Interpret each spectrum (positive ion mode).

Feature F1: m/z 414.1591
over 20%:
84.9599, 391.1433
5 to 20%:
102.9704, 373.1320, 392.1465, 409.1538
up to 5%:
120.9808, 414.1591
Not annotated. Retention 3.1 min.

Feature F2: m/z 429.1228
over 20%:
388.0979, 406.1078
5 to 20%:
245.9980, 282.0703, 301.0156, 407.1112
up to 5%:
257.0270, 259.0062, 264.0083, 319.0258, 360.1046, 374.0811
Unassigned. Retention 3.1 min.

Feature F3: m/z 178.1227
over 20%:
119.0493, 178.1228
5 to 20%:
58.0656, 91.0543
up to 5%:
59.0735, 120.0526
Assigned ions: 119.0493 C8H7O+, 58.0656 C3H8N+. The ion is C11H16NO+. Likely class: Benzene and substituted derivatives. Retention 3.2 min.
Chance of each structure for C11H16NO [M]+: (3-formylphenyl)methyl-trimethylazanium, C[N+](C)(C)Cc1cccc(C=O)c1: 31% | (2-formylphenyl)methyl-trimethylazanium, C[N+](C)(C)Cc1ccccc1C=O: 27% | trimethyl(phenacyl)azanium, C[N+](C)(C)CC(=O)c1ccccc1: 16% | (4-formylphenyl)methyl-trimethylazanium, C[N+](C)(C)Cc1ccc(C=O)cc1: 4% | none of these: 22%

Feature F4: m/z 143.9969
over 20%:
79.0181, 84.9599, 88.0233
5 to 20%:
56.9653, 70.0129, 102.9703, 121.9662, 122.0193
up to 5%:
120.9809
Unknown. Retention 3.2 min.

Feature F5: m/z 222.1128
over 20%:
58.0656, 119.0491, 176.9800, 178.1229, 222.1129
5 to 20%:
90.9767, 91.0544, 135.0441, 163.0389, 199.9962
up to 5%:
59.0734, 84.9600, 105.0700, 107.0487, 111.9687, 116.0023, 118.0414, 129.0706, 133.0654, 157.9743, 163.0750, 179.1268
Main product ions: 178.1229 C11H16NO+, 163.0389 C9H7O3+, 135.0441 C8H7O2+, 119.0491 C8H7O+, 91.0544 C7H7+, 58.0656 C3H8N+. The ion is C12H16NO3+. Retention 3.3 min.
Chance of each structure for C12H16NO3 [M]+: C[N+](C)(C)CC(=O)c1ccc(C(=O)O)cc1 (in silico): 10% | C[N+](C)(C)C(C(=O)O)C(=O)c1ccccc1 (in silico): 10% | none of these: 80%

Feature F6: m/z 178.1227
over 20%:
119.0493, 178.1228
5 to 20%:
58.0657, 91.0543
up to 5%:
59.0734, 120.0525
Peaks explained: 119.0493 C8H7O+, 58.0657 C3H8N+. The ion is C11H16NO+. Likely class: Benzene and substituted derivatives. Retention 3.4 min.
Chance of each structure for C11H16NO [M]+: (3-formylphenyl)methyl-trimethylazanium, C[N+](C)(C)Cc1cccc(C=O)c1: 31% | (2-formylphenyl)methyl-trimethylazanium, C[N+](C)(C)Cc1ccccc1C=O: 27% | trimethyl(phenacyl)azanium, C[N+](C)(C)CC(=O)c1ccccc1: 16% | (4-formylphenyl)methyl-trimethylazanium, C[N+](C)(C)Cc1ccc(C=O)cc1: 4% | none of these: 22%

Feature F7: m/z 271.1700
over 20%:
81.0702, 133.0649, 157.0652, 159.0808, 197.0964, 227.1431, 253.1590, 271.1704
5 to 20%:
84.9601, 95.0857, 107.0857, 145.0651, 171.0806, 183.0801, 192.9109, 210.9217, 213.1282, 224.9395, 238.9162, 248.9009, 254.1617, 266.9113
Main product ions: 253.1590 C18H21O+, 157.0652 C11H9O+, 133.0649 C9H9O+. The ion is C18H23O2+. Retention 3.4 min.

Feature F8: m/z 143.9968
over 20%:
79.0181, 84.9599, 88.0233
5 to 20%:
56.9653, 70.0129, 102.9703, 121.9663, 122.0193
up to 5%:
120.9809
Unassigned. Retention 3.4 min.

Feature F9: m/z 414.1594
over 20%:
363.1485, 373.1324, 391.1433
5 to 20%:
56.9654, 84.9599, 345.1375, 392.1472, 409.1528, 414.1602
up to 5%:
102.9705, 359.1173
No confident match or formula. Retention 3.5 min.

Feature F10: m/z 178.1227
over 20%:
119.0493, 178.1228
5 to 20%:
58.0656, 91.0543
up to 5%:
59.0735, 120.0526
Fragments: 119.0493 C8H7O+, 58.0656 C3H8N+. The ion is C11H16NO+. Likely class: Benzene and substituted derivatives. Retention 3.5 min.
Chance of each structure for C11H16NO [M]+: (3-formylphenyl)methyl-trimethylazanium, C[N+](C)(C)Cc1cccc(C=O)c1: 31% | (2-formylphenyl)methyl-trimethylazanium, C[N+](C)(C)Cc1ccccc1C=O: 27% | trimethyl(phenacyl)azanium, C[N+](C)(C)CC(=O)c1ccccc1: 16% | (4-formylphenyl)methyl-trimethylazanium, C[N+](C)(C)Cc1ccc(C=O)cc1: 4% | none of these: 22%

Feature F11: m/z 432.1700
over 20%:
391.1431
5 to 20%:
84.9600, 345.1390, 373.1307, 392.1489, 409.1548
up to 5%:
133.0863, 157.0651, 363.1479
Unknown. Retention 3.6 min.

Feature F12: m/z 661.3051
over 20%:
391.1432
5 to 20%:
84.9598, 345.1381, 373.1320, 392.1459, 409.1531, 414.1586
Unknown. Retention 3.6 min.

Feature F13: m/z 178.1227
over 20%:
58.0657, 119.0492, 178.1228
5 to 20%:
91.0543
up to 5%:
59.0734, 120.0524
Fragments: 119.0492 C8H7O+, 91.0543 C7H7+, 58.0657 C3H8N+. The ion is C11H16NO+. Likely class: Benzene and substituted derivatives. Retention 3.7 min.
Chance of each structure for C11H16NO [M]+: (3-formylphenyl)methyl-trimethylazanium, C[N+](C)(C)Cc1cccc(C=O)c1: 31% | (2-formylphenyl)methyl-trimethylazanium, C[N+](C)(C)Cc1ccccc1C=O: 27% | trimethyl(phenacyl)azanium, C[N+](C)(C)CC(=O)c1ccccc1: 16% | (4-formylphenyl)methyl-trimethylazanium, C[N+](C)(C)Cc1ccc(C=O)cc1: 4% | none of these: 22%

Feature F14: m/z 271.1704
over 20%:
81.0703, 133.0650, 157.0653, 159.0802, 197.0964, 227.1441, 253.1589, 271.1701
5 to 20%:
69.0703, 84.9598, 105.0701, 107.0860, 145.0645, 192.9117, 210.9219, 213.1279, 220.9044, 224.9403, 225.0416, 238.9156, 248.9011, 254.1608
Assigned ions: 253.1589 C18H21O+, 159.0802 C11H11O+, 157.0653 C11H9O+, 133.0650 C9H9O+. The ion is C18H23O2+. Retention 3.7 min.

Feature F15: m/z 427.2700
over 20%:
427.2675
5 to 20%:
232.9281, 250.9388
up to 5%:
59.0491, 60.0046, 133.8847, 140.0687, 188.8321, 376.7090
Not annotated. Retention 3.8 min.

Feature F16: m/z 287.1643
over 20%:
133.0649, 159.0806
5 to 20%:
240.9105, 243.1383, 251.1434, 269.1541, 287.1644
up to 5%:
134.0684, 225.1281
Peaks explained: 251.1434 C18H19O+, 159.0806 C11H11O+, 133.0649 C9H9O+. The ion is C18H23O3+. Retention 3.8 min.

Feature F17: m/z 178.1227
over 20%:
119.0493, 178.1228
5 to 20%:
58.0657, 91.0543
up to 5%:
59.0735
Peaks explained: 119.0493 C8H7O+, 91.0543 C7H7+, 58.0657 C3H8N+. The ion is C11H16NO+. Likely class: Benzene and substituted derivatives. Retention 3.9 min.
Chance of each structure for C11H16NO [M]+: (3-formylphenyl)methyl-trimethylazanium, C[N+](C)(C)Cc1cccc(C=O)c1: 31% | (2-formylphenyl)methyl-trimethylazanium, C[N+](C)(C)Cc1ccccc1C=O: 27% | trimethyl(phenacyl)azanium, C[N+](C)(C)CC(=O)c1ccccc1: 16% | (4-formylphenyl)methyl-trimethylazanium, C[N+](C)(C)Cc1ccc(C=O)cc1: 4% | none of these: 22%

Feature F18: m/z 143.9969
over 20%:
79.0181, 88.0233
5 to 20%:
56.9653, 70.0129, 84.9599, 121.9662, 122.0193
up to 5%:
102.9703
Unknown. Retention 3.9 min.

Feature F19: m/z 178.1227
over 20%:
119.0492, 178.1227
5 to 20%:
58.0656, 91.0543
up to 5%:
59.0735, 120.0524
Fragments: 119.0492 C8H7O+, 91.0543 C7H7+, 58.0656 C3H8N+. The ion is C11H16NO+. Likely class: Benzene and substituted derivatives. Retention 4.1 min.
Chance of each structure for C11H16NO [M]+: (3-formylphenyl)methyl-trimethylazanium, C[N+](C)(C)Cc1cccc(C=O)c1: 31% | (2-formylphenyl)methyl-trimethylazanium, C[N+](C)(C)Cc1ccccc1C=O: 27% | trimethyl(phenacyl)azanium, C[N+](C)(C)CC(=O)c1ccccc1: 16% | (4-formylphenyl)methyl-trimethylazanium, C[N+](C)(C)Cc1ccc(C=O)cc1: 4% | none of these: 22%

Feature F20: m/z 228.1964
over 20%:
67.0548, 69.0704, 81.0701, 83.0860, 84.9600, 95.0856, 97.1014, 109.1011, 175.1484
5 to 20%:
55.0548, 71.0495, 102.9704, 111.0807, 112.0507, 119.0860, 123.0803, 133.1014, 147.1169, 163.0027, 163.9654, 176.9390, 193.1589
Assigned ions: 175.1484 C13H19+, 109.1011 C8H13+, 95.0856 C7H11+, 83.0860 C6H11+, 81.0701 C6H9+, 69.0704 C5H9+. The ion is C13H26NO2+. Retention 4.2 min.

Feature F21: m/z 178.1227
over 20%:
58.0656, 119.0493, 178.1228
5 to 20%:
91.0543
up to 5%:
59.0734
Fragment formulas: 119.0493 C8H7O+, 91.0543 C7H7+, 58.0656 C3H8N+. The ion is C11H16NO+. Likely class: Benzene and substituted derivatives. Retention 4.2 min.

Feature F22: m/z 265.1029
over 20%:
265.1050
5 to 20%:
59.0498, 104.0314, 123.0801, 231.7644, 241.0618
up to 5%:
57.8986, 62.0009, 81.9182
Not annotated. Retention 4.2 min.

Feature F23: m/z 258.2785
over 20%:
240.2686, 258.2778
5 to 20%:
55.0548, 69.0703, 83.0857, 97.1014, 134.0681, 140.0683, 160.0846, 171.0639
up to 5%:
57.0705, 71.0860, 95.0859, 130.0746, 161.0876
Assigned ions: 240.2686 C16H34N+, 69.0703 C5H9+. C16H36NO+; most likely C16H35NO as [M+H]+. No structure assigned. Retention 4.3 min.
Chance of each structure for C16H35NO [M+H]+: 1-aminohexadecan-2-ol, CCCCCCCCCCCCCCC(O)CN: 22% | CCCCCCCCCCCCC(O)CCCN (in silico): 3% | none of these: 75%

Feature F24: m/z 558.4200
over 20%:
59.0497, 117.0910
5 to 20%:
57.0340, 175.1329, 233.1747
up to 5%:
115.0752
Fragments: 233.1747 C12H25O4+, 175.1329 C9H19O3+, 117.0910 C6H13O2+, 115.0752 C6H11O2+, 59.0497 C3H7O+, 57.0340 C3H5O+. Best structure, with high confidence: PPG (9), CC(O)COC(C)COC(C)COC(C)COC(C)COC(C)COC(C)COC(C)COC(C)CO (C27H56O10, [M+NH4]+). Likely class: Organooxygen compounds. Retention 4.3 min.
Chance of each structure for C27H56O10 [M+NH4]+: PPG (9), CC(O)COC(C)COC(C)COC(C)COC(C)COC(C)COC(C)COC(C)COC(C)CO: 97% | none of these: 3%

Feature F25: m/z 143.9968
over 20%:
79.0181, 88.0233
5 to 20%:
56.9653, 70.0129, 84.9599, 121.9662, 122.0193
Not annotated. Retention 4.3 min.

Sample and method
Organism or sample type: Homo sapiens
Mass spectrometer: Q Exactive
Method: C18 positive ESI, Q Exactive
Material: standard mix of compounds
Run type: standard
Title: Amerindians UrbanizationGradient
Accession: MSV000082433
